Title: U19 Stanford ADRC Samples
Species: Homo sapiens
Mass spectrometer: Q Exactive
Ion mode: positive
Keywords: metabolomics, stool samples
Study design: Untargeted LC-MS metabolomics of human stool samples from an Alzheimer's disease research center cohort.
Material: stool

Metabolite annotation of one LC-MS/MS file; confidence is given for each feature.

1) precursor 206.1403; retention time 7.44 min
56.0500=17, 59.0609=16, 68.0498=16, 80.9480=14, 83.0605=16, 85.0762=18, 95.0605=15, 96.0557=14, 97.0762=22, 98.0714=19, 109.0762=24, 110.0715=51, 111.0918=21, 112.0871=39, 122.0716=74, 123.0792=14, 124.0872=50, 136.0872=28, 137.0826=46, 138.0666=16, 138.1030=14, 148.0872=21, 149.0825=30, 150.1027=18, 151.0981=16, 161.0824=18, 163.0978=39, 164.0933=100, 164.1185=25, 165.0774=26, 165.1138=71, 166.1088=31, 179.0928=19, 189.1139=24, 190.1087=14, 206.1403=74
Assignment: Tentative composition C10H16N5+.
Assigned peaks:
206.1403 = precursor
190.1087 = C9H12N5+
189.1139 = C10H13N4+
166.1088 = C7H12N5+
165.1138 = C8H13N4+
164.1185 = C9H14N3+
164.0933 = C7H10N5+
163.0978 = C8H11N4+
161.0824 = C8H9N4+
151.0981 = C7H11N4+
150.1027 = C8H12N3+
149.0825 = C7H9N4+
148.0872 = C8H10N3+
138.1030 = C7H12N3+
137.0826 = C6H9N4+
136.0872 = C7H10N3+
124.0872 = C6H10N3+
123.0792 = C6H9N3+•
122.0716 = C6H8N3+
112.0871 = C5H10N3+
111.0918 = C6H11N2+
110.0715 = C5H8N3+
109.0762 = C6H9N2+
98.0714 = C4H8N3+
97.0762 = C5H9N2+
96.0557 = C4H6N3+
95.0605 = C5H7N2+
85.0762 = C4H9N2+
83.0605 = C4H7N2+
68.0498 = C4H6N+
59.0609 = C2H7N2+
56.0500 = C3H6N+

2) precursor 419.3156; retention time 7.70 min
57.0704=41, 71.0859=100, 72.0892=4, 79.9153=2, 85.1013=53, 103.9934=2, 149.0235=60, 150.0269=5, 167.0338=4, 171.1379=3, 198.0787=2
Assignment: Formula C26H42O4 ([M+H]+), rings plus double bonds: 6. No structure assigned.
Assigned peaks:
149.0235 = C8H5O3+
85.1013 = C6H13+
71.0859 = C5H11+
57.0704 = C4H9+

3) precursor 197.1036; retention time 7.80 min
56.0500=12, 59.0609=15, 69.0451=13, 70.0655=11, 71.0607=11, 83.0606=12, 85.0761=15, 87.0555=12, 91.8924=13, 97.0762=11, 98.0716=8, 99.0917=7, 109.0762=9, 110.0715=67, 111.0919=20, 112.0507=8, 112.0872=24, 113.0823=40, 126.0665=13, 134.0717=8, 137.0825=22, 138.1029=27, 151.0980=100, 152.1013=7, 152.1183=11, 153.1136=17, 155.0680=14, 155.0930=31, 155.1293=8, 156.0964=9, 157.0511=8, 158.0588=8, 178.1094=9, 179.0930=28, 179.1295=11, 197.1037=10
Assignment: Tentative composition C8H13N4O2+.
Assigned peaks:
197.1037 = precursor
179.0930 = C8H11N4O+
155.0930 = C6H11N4O+
153.1136 = C7H13N4+
151.0980 = C7H11N4+
138.1029 = C7H12N3+
137.0825 = C6H9N4+
134.0717 = C7H8N3+
126.0665 = C5H8N3O+
113.0823 = C4H9N4+
112.0872 = C5H10N3+
112.0507 = C4H6N3O+
111.0919 = C6H11N2+
110.0715 = C5H8N3+
109.0762 = C6H9N2+
99.0917 = C5H11N2+
98.0716 = C4H8N3+
97.0762 = C5H9N2+
87.0555 = C3H7N2O+
85.0761 = C4H9N2+
83.0606 = C4H7N2+
71.0607 = C3H7N2+
70.0655 = C4H8N+
69.0451 = C3H5N2+
59.0609 = C2H7N2+
56.0500 = C3H6N+

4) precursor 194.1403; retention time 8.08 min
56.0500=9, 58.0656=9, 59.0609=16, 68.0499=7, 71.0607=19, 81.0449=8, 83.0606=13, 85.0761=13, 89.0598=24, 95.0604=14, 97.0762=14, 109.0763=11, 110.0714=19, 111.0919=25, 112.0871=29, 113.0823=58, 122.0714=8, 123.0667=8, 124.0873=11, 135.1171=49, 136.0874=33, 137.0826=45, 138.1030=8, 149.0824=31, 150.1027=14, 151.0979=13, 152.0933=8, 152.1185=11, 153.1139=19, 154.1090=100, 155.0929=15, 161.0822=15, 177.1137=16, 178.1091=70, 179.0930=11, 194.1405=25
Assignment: Tentative composition C9H16N5+.
Assigned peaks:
194.1405 = precursor
178.1091 = C8H12N5+
154.1090 = C6H12N5+
153.1139 = C7H13N4+
152.1185 = C8H14N3+
152.0933 = C6H10N5+
151.0979 = C7H11N4+
150.1027 = C8H12N3+
149.0824 = C7H9N4+
138.1030 = C7H12N3+
137.0826 = C6H9N4+
136.0874 = C7H10N3+
124.0873 = C6H10N3+
123.0667 = C5H7N4+
122.0714 = C6H8N3+
113.0823 = C4H9N4+
112.0871 = C5H10N3+
111.0919 = C6H11N2+
110.0714 = C5H8N3+
109.0763 = C6H9N2+
97.0762 = C5H9N2+
95.0604 = C5H7N2+
85.0761 = C4H9N2+
83.0606 = C4H7N2+
81.0449 = C4H5N2+
71.0607 = C3H7N2+
68.0499 = C4H6N+
59.0609 = C2H7N2+
58.0656 = C3H8N+
56.0500 = C3H6N+
